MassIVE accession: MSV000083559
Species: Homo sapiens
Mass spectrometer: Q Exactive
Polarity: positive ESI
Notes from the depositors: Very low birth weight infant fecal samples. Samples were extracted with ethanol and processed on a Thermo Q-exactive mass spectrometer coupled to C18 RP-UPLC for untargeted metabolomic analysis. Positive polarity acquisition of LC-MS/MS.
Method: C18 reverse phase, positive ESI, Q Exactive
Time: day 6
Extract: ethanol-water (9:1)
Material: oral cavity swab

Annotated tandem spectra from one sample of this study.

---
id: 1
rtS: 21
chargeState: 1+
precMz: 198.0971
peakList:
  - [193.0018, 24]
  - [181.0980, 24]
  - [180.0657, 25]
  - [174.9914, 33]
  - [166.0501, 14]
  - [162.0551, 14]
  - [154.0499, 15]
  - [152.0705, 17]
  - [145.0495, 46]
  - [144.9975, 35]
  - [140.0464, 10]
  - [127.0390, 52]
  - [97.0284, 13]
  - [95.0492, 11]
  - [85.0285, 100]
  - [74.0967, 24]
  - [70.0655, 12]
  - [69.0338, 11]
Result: Ion formula C6H16NO6+; adduct and structure open.
Peaks:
- 69.0338 = C4H5O+
- 70.0655 = C4H8N+
- 74.0967 = C4H12N+
- 85.0285 = C4H5O2+
- 97.0284 = C5H5O2+
- 127.0390 = C6H7O3+ (H9NO3 lost)
- 145.0495 = C6H9O4+ (2 H2O + NH3 lost)

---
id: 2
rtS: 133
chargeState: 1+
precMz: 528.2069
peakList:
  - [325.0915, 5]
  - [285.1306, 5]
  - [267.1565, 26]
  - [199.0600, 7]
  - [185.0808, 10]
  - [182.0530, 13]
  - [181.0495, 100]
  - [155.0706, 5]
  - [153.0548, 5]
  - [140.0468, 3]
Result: Likely formula C24H30O12 ([M+NH4]+, ion C24H34NO12+). Likely class: Tannins.
Peaks:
- 153.0548 = C8H9O3+
- 155.0706 = C8H11O3+
- 181.0495 = C9H9O4+
- 185.0808 = C9H13O4+
- 199.0600 = C9H11O5+
- 325.0915 = C15H17O8+

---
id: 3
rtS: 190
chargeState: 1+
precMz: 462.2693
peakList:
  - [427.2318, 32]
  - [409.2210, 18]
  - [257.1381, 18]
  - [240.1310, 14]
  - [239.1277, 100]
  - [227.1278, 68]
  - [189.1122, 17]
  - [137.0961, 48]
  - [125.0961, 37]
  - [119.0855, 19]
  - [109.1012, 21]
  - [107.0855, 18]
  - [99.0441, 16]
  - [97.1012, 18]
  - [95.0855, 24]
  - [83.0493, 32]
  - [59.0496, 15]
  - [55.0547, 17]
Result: Likely formula C22H36O9 ([M+NH4]+, ion C22H40NO9+).
Peaks:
- 55.0547 = C4H7+
- 59.0496 = C3H7O+
- 83.0493 = C5H7O+
- 95.0855 = C7H11+
- 97.1012 = C7H13+
- 99.0441 = C5H7O2+
- 107.0855 = C8H11+
- 109.1012 = C8H13+
- 119.0855 = C9H11+
- 125.0961 = C8H13O+
- 137.0961 = C9H13O+
- 189.1122 = C9H17O4+
- 227.1278 = C12H19O4+
- 239.1277 = C13H19O4+
- 257.1381 = C13H21O5+
- 409.2210 = C22H33O7+ (2 H2O + NH3 lost)
- 427.2318 = C22H35O8+ (H2O + NH3 lost)

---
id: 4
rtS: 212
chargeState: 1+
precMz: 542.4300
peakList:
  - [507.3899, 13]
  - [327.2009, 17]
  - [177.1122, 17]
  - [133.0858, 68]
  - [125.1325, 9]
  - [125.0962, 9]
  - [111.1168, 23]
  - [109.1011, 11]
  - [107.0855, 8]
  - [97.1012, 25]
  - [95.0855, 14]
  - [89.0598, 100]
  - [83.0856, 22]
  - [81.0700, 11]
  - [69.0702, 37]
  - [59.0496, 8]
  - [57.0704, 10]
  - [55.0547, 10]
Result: Likely formula C27H56O9 ([M+NH4]+, ion C27H60NO9+).
Peaks:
- 55.0547 = C4H7+
- 57.0704 = C4H9+
- 59.0496 = C3H7O+
- 69.0702 = C5H9+
- 81.0700 = C6H9+
- 83.0856 = C6H11+
- 89.0598 = C4H9O2+
- 95.0855 = C7H11+
- 97.1012 = C7H13+
- 107.0855 = C8H11+
- 109.1011 = C8H13+
- 111.1168 = C8H15+
- 125.0962 = C8H13O+
- 125.1325 = C9H17+
- 133.0858 = C6H13O3+
- 177.1122 = C8H17O4+
- 327.2009 = C14H31O8+
- 507.3899 = C27H55O8+ (H2O + NH3 lost)

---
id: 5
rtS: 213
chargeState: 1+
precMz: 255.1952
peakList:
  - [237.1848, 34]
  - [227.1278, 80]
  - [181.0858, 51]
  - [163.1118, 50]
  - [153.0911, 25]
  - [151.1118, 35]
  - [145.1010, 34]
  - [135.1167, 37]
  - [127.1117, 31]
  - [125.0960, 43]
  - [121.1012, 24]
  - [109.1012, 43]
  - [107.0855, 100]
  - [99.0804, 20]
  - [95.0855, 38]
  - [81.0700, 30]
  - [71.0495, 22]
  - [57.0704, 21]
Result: Likely formula C15H26O3 ([M+H]+, ion C15H27O3+).
Peaks:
- 57.0704 = C4H9+
- 71.0495 = C4H7O+
- 81.0700 = C6H9+
- 95.0855 = C7H11+
- 99.0804 = C6H11O+
- 107.0855 = C8H11+
- 109.1012 = C8H13+
- 121.1012 = C9H13+
- 125.0960 = C8H13O+
- 127.1117 = C8H15O+
- 135.1167 = C10H15+
- 151.1118 = C10H15O+
- 153.0911 = C9H13O2+
- 237.1848 = C15H25O2+ (H2O lost)
